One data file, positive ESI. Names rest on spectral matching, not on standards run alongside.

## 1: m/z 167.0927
over 20%:
125.082 [C5H9N4+]
5 to 20%:
109.076 [C6H9N2+],124.087 [C6H10N3+],126.086,150.103,167.093 [precursor]
up to 5%:
98.071,111.092,126.102,139.123
Annotation: Likely formula C7H10N4O ([M+H]+, ion C7H11N4O+). tR 11.8 min.
Possible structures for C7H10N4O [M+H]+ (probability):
0.06 CC(=O)Nc1nc(C)nc(C)n1 (in silico)
0.05 CC(=O)Nc1nnc(C)c(C)n1 (in silico)
0.04 N-[6-(methylamino)pyrimidin-4-yl]acetamide, CNc1cc(NC(C)=O)ncn1
0.85 something else

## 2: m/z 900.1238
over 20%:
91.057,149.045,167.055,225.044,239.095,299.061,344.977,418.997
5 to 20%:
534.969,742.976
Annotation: Unassigned. tR 11.5 min.

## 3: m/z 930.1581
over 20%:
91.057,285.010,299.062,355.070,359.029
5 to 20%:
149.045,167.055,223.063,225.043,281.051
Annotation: Unknown. tR 12.0 min.

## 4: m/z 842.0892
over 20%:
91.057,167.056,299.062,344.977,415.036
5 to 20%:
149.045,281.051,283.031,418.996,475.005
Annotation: Unassigned. tR 12.3 min.

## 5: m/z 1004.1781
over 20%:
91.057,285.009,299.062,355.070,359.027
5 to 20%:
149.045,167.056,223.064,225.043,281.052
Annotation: Unassigned. tR 12.0 min.

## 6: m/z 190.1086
over 20%:
149.082 [C7H9N4+],190.108 [precursor]
5 to 20%:
80.050 [C5H6N+],108.055 [C5H6N3+],122.071 [C6H8N3+],124.087 [C6H10N3+],132.056 [C7H6N3+],148.087 [C8H10N3+],150.090,173.082 [C9H9N4+]
Annotation: The ion is C9H12N5+. tR 11.9 min.

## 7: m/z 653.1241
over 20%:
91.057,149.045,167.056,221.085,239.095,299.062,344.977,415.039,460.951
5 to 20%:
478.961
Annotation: Not annotated. tR 11.9 min.

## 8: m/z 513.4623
over 20%:
154.123 [C9H16NO+],172.133 [C9H18NO2+]
5 to 20%:
109.101 [C8H13+],418.368 [C27H48NO2+],436.379 [C27H50NO3+]
up to 5%:
81.070,95.086,119.086,137.096,200.165
Annotation: The ion is C30H61N2O4+. tR 11.5 min.

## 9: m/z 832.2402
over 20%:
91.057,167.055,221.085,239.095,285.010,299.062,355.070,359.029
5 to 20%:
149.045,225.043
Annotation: No confident match or formula. tR 11.7 min.

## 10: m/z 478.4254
over 20%:
196.170 [C12H22NO+],214.180 [C12H24NO2+]
5 to 20%:
95.086 [C7H11+],311.295 [C20H39O2+],460.415 [C30H54NO2+]
up to 5%:
81.070 [C6H9+],149.132,161.133,178.159,179.143
Annotation: The ion is C30H56NO3+. tR 12.1 min.

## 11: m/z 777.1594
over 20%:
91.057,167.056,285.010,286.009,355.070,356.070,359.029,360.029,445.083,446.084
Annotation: Unknown. tR 11.7 min.

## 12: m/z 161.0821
over 20%:
93.045 [C5H5N2+],120.056 [C6H6N3+],121.063 [C6H7N3+•],161.082 [precursor]
5 to 20%:
79.029 [C4H3N2+],134.071 [C7H8N3+],138.066
up to 5%:
96.044,107.060,119.060 [C7H7N2+]
Annotation: The ion is C8H9N4+. tR 12.2 min.

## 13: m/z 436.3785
over 20%:
140.107 [C8H14NO+],172.133 [C9H18NO2+]
5 to 20%:
95.086 [C7H11+],97.101 [C7H13+],154.123 [C9H16NO+]
up to 5%:
89.060,109.101,112.112,123.080 [C8H11O+],149.023
Annotation: Likely formula C27H49NO3 ([M+H]+, ion C27H50NO3+). tR 11.9 min.

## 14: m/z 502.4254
over 20%:
94.065 [C6H8N+],95.049 [C6H7O+],112.076 [C6H10NO+],185.133 [C14H17+],203.143 [C14H19O+],220.170 [C14H22NO+]
5 to 20%:
80.050 [C5H6N+],95.086 [C7H11+],221.154 [C14H21O2+],238.180 [C14H24NO2+]
Annotation: The ion is C32H56NO3+. tR 12.0 min.

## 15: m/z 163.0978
over 20%:
81.045 [C4H5N2+],82.053,122.071 [C6H8N3+],123.079 [C6H9N3+•],136.087 [C7H10N3+],140.082,163.098 [precursor]
5 to 20%:
95.060 [C5H7N2+],97.076 [C5H9N2+]
up to 5%:
121.076 [C7H9N2+]
Annotation: The ion is C8H11N4+. tR 12.2 min.

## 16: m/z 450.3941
over 20%:
154.123 [C9H16NO+],186.149 [C10H20NO2+]
5 to 20%:
109.101 [C8H13+]
up to 5%:
95.086,111.117,119.086,136.112,137.096,418.368,450.398 [precursor]
Annotation: The ion is C28H52NO3+. Likely class: Fatty Acyls. tR 12.1 min.

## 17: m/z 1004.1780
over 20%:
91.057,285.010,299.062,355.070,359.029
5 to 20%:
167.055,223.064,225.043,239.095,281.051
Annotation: No confident match or formula. tR 11.9 min.

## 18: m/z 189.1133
over 20%:
107.060 [C6H7N2+],148.087 [C8H10N3+],189.114 [precursor]
5 to 20%:
149.095
up to 5%:
83.060,108.069,121.076,134.071,162.103,172.087
Annotation: The ion is C10H13N4+. tR 12.2 min.

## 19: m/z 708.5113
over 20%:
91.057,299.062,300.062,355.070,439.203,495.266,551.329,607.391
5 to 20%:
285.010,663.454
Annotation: No confident match or formula. tR 11.6 min.

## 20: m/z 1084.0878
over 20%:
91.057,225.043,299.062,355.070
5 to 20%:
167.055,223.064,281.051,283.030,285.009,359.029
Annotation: Not annotated. tR 12.2 min.

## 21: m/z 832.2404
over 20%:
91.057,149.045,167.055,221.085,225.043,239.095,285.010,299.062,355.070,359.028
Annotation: Unassigned. tR 12.0 min.

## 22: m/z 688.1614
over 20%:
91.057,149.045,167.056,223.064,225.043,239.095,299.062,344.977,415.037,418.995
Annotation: No confident match or formula. tR 12.0 min.

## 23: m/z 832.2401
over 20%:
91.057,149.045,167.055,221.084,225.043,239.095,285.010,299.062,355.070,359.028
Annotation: Not annotated. tR 11.8 min.

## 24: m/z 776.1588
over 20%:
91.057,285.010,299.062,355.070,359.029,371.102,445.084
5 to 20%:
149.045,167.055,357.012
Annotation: Unknown. tR 11.7 min.

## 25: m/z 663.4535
over 20%:
327.078,383.141 [C22H24O4P+],439.203 [C26H32O4P+],495.266 [C30H40O4P+],551.329 [C34H48O4P+],607.391 [C38H56O4P+]
5 to 20%:
343.131,663.456 [precursor]
up to 5%:
251.047,363.173
Annotation: Level 2: Tris(2,4-di-tert-butylphenyl)phosphate | C42H63O4P | [M+H]+ | CC(C)(C)c1ccc(OP(=O)(Oc2ccc(C(C)(C)C)cc2C(C)(C)C)Oc2ccc(C(C)(C)C)cc2C(C)(C)C)c(C(C)(C)C)c1. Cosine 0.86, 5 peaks. tR 11.6 min.

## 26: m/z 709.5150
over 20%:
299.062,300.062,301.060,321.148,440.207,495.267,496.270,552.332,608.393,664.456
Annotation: Not annotated. tR 11.7 min.

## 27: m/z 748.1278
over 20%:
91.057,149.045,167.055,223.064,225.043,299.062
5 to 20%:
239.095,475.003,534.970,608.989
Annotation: Not annotated. tR 11.7 min.

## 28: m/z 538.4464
over 20%:
154.123 [C9H16NO+],274.201 [C14H28NO4+]
5 to 20%:
109.101 [C8H13+],181.122 [C11H17O2+],418.368 [C27H48NO2+],462.395 [C29H52NO3+]
up to 5%:
137.096,198.149,282.276,283.282
Annotation: Likely formula C32H59NO5 ([M+H]+, ion C32H60NO5+). tR 12.0 min.
Possible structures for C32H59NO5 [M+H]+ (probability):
0.16 CCCCCCCCC=CCCCCCCCC(=O)NCC1(CC(=O)OCCOCCOC)CCCCC1 (in silico)
0.84 something else

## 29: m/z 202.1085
over 20%:
161.082 [C8H9N4+],179.093,202.109 [precursor]
5 to 20%:
79.029 [C4H3N2+],93.045 [C5H5N2+],120.056 [C6H6N3+],121.064,134.071 [C7H8N3+],162.090,175.098 [C9H11N4+]
Annotation: The ion is C10H12N5+. tR 12.2 min.

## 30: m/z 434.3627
over 20%:
85.065 [C5H9O+],107.085 [C8H11+],134.096 [C9H12N+],135.080 [C9H11O+],152.107 [C9H14NO+],153.091 [C9H13O2+],154.123 [C9H16NO+],172.133 [C9H18NO2+],282.279 [C18H36NO+],416.351
Annotation: Likely formula C27H47NO3 ([M+H]+, ion C27H48NO3+). tR 11.8 min.

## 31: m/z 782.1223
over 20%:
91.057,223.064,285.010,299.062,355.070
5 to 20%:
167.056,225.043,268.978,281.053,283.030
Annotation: Unknown. tR 12.2 min.

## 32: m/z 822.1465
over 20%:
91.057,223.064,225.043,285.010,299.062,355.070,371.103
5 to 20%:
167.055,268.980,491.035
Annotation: Unknown. tR 11.9 min.

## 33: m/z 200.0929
over 20%:
109.040,118.040 [C6H4N3+],133.064 [C7H7N3+•],136.051,159.067 [C8H7N4+],160.074 [C8H8N4+•],200.093 [precursor]
5 to 20%:
132.056 [C7H6N3+],171.181,173.083 [C9H9N4+]
Annotation: The ion is C10H10N5+. tR 11.8 min.

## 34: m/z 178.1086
over 20%:
95.060 [C5H7N2+],96.056 [C4H6N3+],110.071 [C5H8N3+],136.087 [C7H10N3+],137.082 [C6H9N4+],161.082 [C8H9N4+],178.109 [precursor]
5 to 20%:
120.056 [C6H6N3+],122.071 [C6H8N3+],151.098 [C7H11N4+]
Annotation: The ion is C8H12N5+. tR 12.0 min.

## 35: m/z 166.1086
over 20%:
124.087 [C6H10N3+],125.082 [C5H9N4+],166.109 [precursor]
5 to 20%:
149.082 [C7H9N4+]
up to 5%:
83.061,84.056,85.040,107.060,123.092,149.107
Annotation: The ion is C7H12N5+. tR 12.1 min.

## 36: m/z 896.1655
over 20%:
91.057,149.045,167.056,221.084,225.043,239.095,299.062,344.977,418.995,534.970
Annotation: No annotation. tR 12.1 min.

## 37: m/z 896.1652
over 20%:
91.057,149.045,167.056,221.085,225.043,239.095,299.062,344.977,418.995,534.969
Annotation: Unknown. tR 11.6 min.

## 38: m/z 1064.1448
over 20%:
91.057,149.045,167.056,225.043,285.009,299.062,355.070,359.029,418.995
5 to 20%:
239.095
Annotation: Unassigned. tR 12.2 min.

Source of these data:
Source given for the study: environmental samples
Instrument: Q Exactive
Study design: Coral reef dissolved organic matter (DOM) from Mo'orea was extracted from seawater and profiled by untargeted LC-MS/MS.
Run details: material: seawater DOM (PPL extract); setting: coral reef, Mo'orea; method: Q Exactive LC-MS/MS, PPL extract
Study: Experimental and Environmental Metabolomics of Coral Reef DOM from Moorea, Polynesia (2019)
